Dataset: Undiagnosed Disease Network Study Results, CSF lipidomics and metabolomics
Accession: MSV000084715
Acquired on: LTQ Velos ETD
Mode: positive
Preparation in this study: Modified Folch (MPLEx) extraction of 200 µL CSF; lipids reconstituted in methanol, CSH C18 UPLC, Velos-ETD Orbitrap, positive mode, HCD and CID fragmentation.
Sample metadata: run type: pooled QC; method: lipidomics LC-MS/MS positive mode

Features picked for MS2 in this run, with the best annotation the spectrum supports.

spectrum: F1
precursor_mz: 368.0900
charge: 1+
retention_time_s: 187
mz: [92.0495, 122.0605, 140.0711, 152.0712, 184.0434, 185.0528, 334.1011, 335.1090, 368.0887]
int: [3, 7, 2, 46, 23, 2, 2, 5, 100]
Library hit: Pantoprazole sulfide; C16H15F2N3O3S; [M+H]+; COc1c(OC)ccnc1CSc1nc2cc(OC(F)F)ccc2[nH]1.
Assigned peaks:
- m/z 92.0495 C6H6N+
- m/z 122.0605 C7H8NO+
- m/z 152.0712 C8H10NO2+
- m/z 184.0434 C8H10NO2S+
- m/z 335.1090 C16H15F2N3O3+•
- m/z 368.0887 C16H16F2N3O3S+ (precursor)

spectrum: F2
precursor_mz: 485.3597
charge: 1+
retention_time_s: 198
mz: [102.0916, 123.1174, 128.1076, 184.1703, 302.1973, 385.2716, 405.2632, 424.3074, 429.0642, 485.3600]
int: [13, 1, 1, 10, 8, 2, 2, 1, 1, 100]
Ion C26H49N2O6+, likely [M+H]+ of C26H48N2O6; structure open. (p = 0.99).
Assigned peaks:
- m/z 102.0916 C5H12NO+
- m/z 123.1174 C9H15+
- m/z 128.1076 C7H14NO+
- m/z 184.1703 C11H22NO+
- m/z 302.1973 C15H28NO5+
- m/z 385.2716 C20H37N2O5+
- m/z 424.3074 C24H42NO5+ (C2H7NO lost)
- m/z 485.3600 C26H49N2O6+ (precursor)
Ranked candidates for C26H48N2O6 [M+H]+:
- CC1(C)CC(OC(=O)CCC(=O)OC2CC(C)(C)N(CCO)C(C)(C)C2)CC(C)(C)N1CCO: 0.49
- CCON1C(C)(C)CC(OC(=O)CCC(=O)OC2CC(C)(C)N(OCC)C(C)(C)C2)CC1(C)C: 0.05
- other: 0.46

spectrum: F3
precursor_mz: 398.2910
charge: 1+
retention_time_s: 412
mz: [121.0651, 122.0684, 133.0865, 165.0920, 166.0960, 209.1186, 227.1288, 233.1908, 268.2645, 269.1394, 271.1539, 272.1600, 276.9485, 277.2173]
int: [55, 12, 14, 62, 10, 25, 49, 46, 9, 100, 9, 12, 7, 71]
Composition C22H40NO5+; not identified further. (p = 0.99).
Assigned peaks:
- m/z 121.0651 C8H9O+
- m/z 165.0920 C10H13O2+
- m/z 209.1186 C12H17O3+
- m/z 227.1288 C12H19O4+
- m/z 233.1908 C16H25O+
- m/z 268.2645 C17H34NO+
- m/z 269.1394 C14H21O5+
- m/z 271.1539 C14H23O5+
- m/z 277.2173 C18H29O2+

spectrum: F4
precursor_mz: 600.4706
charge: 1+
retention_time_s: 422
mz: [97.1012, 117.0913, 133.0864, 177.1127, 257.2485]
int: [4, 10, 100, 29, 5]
[M+NH4]+ of C30H62O10: Polidocanol, CCCCCCCCCCCCOCCOCCOCCOCCOCCOCCOCCOCCOCCO, or an isomer much like it. (p = 0.91).
Assigned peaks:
- m/z 97.1012 C7H13+
- m/z 117.0913 C6H13O2+
- m/z 133.0864 C6H13O3+
- m/z 177.1127 C8H17O4+
- m/z 257.2485 C16H33O2+
Ranked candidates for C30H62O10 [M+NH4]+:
- Polidocanol, CCCCCCCCCCCCOCCOCCOCCOCCOCCOCCOCCOCCOCCO: 0.91
- other: 0.09

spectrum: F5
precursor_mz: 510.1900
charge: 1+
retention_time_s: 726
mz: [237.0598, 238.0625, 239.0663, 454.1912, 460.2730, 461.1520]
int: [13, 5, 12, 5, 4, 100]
Best formula C24H24FN7O5 as [M+H]+; not identified further.
Assigned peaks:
- m/z 237.0598 C15H8FNO+•
- m/z 239.0663 C10H11N2O5+
- m/z 454.1912 C23H25FN5O4+ (CN2O lost)

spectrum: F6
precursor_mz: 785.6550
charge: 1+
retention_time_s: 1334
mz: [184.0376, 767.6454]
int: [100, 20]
Composition C45H90N2O6P+; not identified further. (p = 0.92).
Assigned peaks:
- m/z 184.0376 C4H11NO5P+
- m/z 767.6454 C45H88N2O5P+ (H2O lost)
